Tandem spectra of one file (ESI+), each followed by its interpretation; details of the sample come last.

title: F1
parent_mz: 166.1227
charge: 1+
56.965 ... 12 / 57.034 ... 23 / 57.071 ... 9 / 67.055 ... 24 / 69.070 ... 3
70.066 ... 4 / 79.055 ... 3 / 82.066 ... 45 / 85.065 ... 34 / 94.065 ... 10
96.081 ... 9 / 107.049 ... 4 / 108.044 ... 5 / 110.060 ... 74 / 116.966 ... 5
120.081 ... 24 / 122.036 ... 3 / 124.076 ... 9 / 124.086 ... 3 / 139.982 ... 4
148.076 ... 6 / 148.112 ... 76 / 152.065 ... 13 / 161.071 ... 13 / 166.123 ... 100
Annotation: Composition C10H16NO+; not identified further. RT 1.9 min.
Peaks: 166.123 C10H16NO+ precursor | 148.112 C10H14N+ (loss of H2O) | 124.076 C7H10NO+ (loss of C3H6) | 120.081 C8H10N+ (loss of C2H6O) | 110.060 C6H8NO+ (loss of C4H8) | 108.044 C6H6NO+ (loss of C4H10) | 107.049 C7H7O+ (loss of C3H9N) | 96.081 C6H10N+ (loss of C4H6O) | 94.065 C6H8N+ (loss of C4H8O) | 85.065 C5H9O+ (loss of C5H7N) | 82.066 C5H8N+ (loss of C5H8O) | 79.055 C6H7+ (loss of C4H9NO) | 70.066 C4H8N+ (loss of C6H8O) | 69.070 C5H9+ (loss of C5H7NO) | 67.055 C5H7+ (loss of C5H9NO) | 57.071 C4H9+ | 57.034 C3H5O+

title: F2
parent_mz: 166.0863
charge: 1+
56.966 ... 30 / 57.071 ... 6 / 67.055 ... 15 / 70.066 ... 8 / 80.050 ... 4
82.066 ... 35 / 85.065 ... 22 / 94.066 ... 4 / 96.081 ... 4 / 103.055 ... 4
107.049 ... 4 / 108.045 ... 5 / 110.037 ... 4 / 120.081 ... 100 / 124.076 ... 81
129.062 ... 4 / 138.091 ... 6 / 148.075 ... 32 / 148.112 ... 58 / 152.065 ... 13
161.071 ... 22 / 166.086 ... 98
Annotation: Composition C9H12NO2+; not identified further. May be an in-source fragment. RT 2.0 min.
Peaks: 166.086 C9H12NO2+ precursor | 148.075 C9H10NO+ (loss of H2O) | 138.091 C8H12NO+ (loss of CO) | 124.076 C7H10NO+ (loss of C2H2O) | 120.081 C8H10N+ (loss of CH2O2) | 108.045 C6H6NO+ (loss of C3H6O) | 107.049 C7H7O+ (loss of C2H5NO) | 103.055 C8H7+ (loss of CH5NO2) | 96.081 C6H10N+ (loss of C3H2O2) | 94.066 C6H8N+ (loss of C3H4O2) | 85.065 C5H9O+ (loss of C4H3NO) | 82.066 C5H8N+ (loss of C4H4O2) | 80.050 C5H6N+ (loss of C4H6O2) | 70.066 C4H8N+ (loss of C5H4O2) | 67.055 C5H7+ (loss of C4H5NO2) | 57.071 C4H9+

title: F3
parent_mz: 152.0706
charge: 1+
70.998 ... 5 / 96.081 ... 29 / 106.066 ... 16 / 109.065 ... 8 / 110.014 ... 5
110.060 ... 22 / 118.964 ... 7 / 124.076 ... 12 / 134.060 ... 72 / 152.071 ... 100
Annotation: Composition C8H10NO2+; not identified further. RT 1.9 min.
Peaks: 152.071 C8H10NO2+ precursor | 134.060 C8H8NO+ (loss of H2O) | 124.076 C7H10NO+ (loss of CO) | 110.060 C6H8NO+ (loss of C2H2O) | 109.065 C7H9O+ (loss of HNCO) | 106.066 C7H8N+ (loss of CH2O2) | 96.081 C6H10N+ (loss of C2O2)
Chance of each structure for C8H11NO3 [M+H-H2O]+: pyridoxine, Cc1ncc(CO)c(CO)c1O: 0.30 | other: 0.70

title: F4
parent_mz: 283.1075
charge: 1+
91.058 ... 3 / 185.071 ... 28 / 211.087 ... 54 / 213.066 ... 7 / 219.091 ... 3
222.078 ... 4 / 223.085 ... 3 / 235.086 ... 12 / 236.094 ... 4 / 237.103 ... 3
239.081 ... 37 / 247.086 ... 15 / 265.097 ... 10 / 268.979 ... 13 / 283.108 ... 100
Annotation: Composition C16H15N2O3+; not identified further. RT 1.9 min.
Peaks: 283.108 C16H15N2O3+ precursor | 265.097 C16H13N2O2+ (loss of H2O) | 247.086 C16H11N2O+ (loss of 2 H2O) | 239.081 C14H11N2O2+ (loss of C2H4O) | 237.103 C15H13N2O+ (loss of CH2O2) | 235.086 C15H11N2O+ (loss of CH4O2) | 219.091 C15H11N2+ (loss of CH2O2 + H2O) | 213.066 C12H9N2O2+ (loss of C4H6O) | 211.087 C13H11N2O+ (loss of C3H4O2) | 185.071 C11H9N2O+ (loss of C5H6O2)

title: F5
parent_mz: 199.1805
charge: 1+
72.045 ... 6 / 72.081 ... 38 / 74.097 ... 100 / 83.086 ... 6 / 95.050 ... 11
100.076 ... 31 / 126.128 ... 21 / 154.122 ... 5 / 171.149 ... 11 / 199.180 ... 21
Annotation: Ion C11H23N2O+, likely [M+H]+ of C11H22N2O; structure open. RT 1.9 min.
Peaks: 199.180 C11H23N2O+ precursor | 171.149 C9H19N2O+ (loss of C2H4) | 154.122 C9H16NO+ (loss of C2H7N) | 126.128 C8H16N+ (loss of C3H7NO) | 100.076 C5H10NO+ (loss of C6H13N) | 95.050 C6H7O+ | 83.086 C6H11+ | 74.097 C4H12N+ | 72.081 C4H10N+ | 72.045 C3H6NO+
Chance of each structure for C11H22N2O [M+H]+: 3-cyclohexyl-1,1-diethylurea, CCN(CC)C(=O)NC1CCCCC1: 0.41 | other: 0.59

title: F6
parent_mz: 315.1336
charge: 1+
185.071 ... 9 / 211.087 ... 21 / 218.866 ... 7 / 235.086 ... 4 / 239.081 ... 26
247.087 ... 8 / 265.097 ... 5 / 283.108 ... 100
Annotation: Ion C17H19N2O4+, likely [M+H]+ of C17H18N2O4; structure open. RT 1.9 min.
Peaks: 283.108 C16H15N2O3+ (loss of CH4O) | 265.097 C16H13N2O2+ (loss of CH6O2) | 247.087 C16H11N2O+ (loss of CH8O3) | 239.081 C14H11N2O2+ (loss of C3H8O2) | 235.086 C15H11N2O+ (loss of C2H8O3) | 211.087 C13H11N2O+ | 185.071 C11H9N2O+
Chance of each structure for C17H18N2O4 [M+H]+: COC(CC(=O)c1nccc2c1[nH]c1ccccc12)C(O)CO (in silico): 0.18 | other: 0.82

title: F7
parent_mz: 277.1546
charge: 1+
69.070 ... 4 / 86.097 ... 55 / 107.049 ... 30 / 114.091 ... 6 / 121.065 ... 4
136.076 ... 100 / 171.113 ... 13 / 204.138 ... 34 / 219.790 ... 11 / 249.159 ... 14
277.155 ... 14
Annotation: Putatively Cyclo(Tyr-Leu) (C15H20N2O3, [M+H]+): CC(C)CC1NC(=O)C(Cc2ccc(O)cc2)NC1=O Regioisomers cannot be ruled out by MS2. RT 1.9 min.
Peaks: 277.155 C15H21N2O3+ precursor | 204.138 C13H18NO+ (loss of C2H3NO2) | 171.113 C8H15N2O2+ | 136.076 C8H10NO+ | 107.049 C7H7O+ | 86.097 C5H12N+

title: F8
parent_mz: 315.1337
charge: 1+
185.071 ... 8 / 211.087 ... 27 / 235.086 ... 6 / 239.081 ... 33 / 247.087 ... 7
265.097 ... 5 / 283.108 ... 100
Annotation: Ion C17H19N2O4+, likely [M+H]+ of C17H18N2O4; structure open. RT 2.0 min.
Peaks: 283.108 C16H15N2O3+ (loss of CH4O) | 265.097 C16H13N2O2+ (loss of CH6O2) | 247.087 C16H11N2O+ (loss of CH8O3) | 239.081 C14H11N2O2+ (loss of C3H8O2) | 235.086 C15H11N2O+ (loss of C2H8O3) | 211.087 C13H11N2O+ | 185.071 C11H9N2O+
Chance of each structure for C17H18N2O4 [M+H]+: COC(CC(=O)c1nccc2c1[nH]c1ccccc12)C(O)CO (in silico): 0.18 | other: 0.82

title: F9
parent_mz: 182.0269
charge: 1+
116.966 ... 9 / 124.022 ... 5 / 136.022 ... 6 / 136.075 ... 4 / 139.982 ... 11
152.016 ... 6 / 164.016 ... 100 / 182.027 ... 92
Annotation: Composition C8H8NO2S+; not identified further. RT 1.9 min.
Peaks: 182.027 C8H8NO2S+ precursor | 164.016 C8H6NOS+ (loss of H2O) | 152.016 C7H6NOS+ (loss of CH2O) | 136.022 C7H6NS+ (loss of CH2O2) | 124.022 C6H6NS+ (loss of C2H2O2)

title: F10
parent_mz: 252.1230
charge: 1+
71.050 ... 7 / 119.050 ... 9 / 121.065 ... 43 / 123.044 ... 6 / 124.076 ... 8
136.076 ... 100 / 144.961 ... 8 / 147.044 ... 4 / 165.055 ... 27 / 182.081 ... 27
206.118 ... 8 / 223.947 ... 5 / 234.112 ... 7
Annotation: Ion C13H18NO4+, likely [M+H]+ of C13H17NO4; structure open. RT 1.9 min.
Peaks: 234.112 C13H16NO3+ (loss of H2O) | 206.118 C12H16NO2+ (loss of CH2O2) | 182.081 C9H12NO3+ (loss of C4H6O) | 165.055 C9H9O3+ (loss of C4H9NO) | 147.044 C9H7O2+ | 136.076 C8H10NO+ | 124.076 C7H10NO+ | 123.044 C7H7O2+ | 121.065 C8H9O+ | 119.050 C8H7O+ | 71.050 C4H7O+
Chance of each structure for C13H17NO4 [M+H]+: Tyr-C4:0, CCCC(=O)NC(Cc1ccc(O)cc1)C(=O)O: 0.19 | other: 0.81

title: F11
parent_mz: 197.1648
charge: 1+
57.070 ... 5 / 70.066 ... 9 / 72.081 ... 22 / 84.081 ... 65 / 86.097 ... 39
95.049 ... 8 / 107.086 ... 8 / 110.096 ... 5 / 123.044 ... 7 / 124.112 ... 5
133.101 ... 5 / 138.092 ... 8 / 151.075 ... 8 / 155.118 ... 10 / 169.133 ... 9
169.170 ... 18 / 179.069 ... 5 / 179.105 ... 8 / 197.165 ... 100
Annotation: Composition C11H21N2O+; not identified further. RT 2.0 min.
Peaks: 197.165 C11H21N2O+ precursor | 169.170 C10H21N2+ (loss of CO) | 169.133 C9H17N2O+ (loss of C2H4) | 155.118 C8H15N2O+ (loss of C3H6) | 138.092 C8H12NO+ (loss of C3H9N) | 133.101 C10H13+ (loss of CH8N2O) | 124.112 C8H14N+ (loss of C3H7NO) | 110.096 C7H12N+ (loss of C4H9NO) | 107.086 C8H11+ (loss of C3H10N2O) | 95.049 C6H7O+ | 86.097 C5H12N+ | 84.081 C5H10N+ | 72.081 C4H10N+ | 70.066 C4H8N+ | 57.070 C4H9+

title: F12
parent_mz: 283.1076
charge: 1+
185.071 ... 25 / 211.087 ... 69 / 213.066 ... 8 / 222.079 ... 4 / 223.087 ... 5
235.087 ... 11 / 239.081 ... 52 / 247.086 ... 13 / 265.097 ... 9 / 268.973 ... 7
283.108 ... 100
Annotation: Composition C16H15N2O3+; not identified further. RT 2.0 min.
Peaks: 283.108 C16H15N2O3+ precursor | 265.097 C16H13N2O2+ (loss of H2O) | 247.086 C16H11N2O+ (loss of 2 H2O) | 239.081 C14H11N2O2+ (loss of C2H4O) | 235.087 C15H11N2O+ (loss of CH4O2) | 223.087 C14H11N2O+ (loss of C2H4O2) | 213.066 C12H9N2O2+ (loss of C4H6O) | 211.087 C13H11N2O+ (loss of C3H4O2) | 185.071 C11H9N2O+ (loss of C5H6O2)

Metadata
Listed for the study as a whole: Botrytis cinerea, Bacillus subtilis
Instrument: Q Exactive HF
Preparation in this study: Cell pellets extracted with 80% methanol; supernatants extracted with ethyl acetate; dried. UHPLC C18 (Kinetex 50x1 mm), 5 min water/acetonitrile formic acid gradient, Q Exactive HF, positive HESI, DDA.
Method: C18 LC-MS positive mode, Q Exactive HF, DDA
Project: Botrytis-Bacillus - Interaction
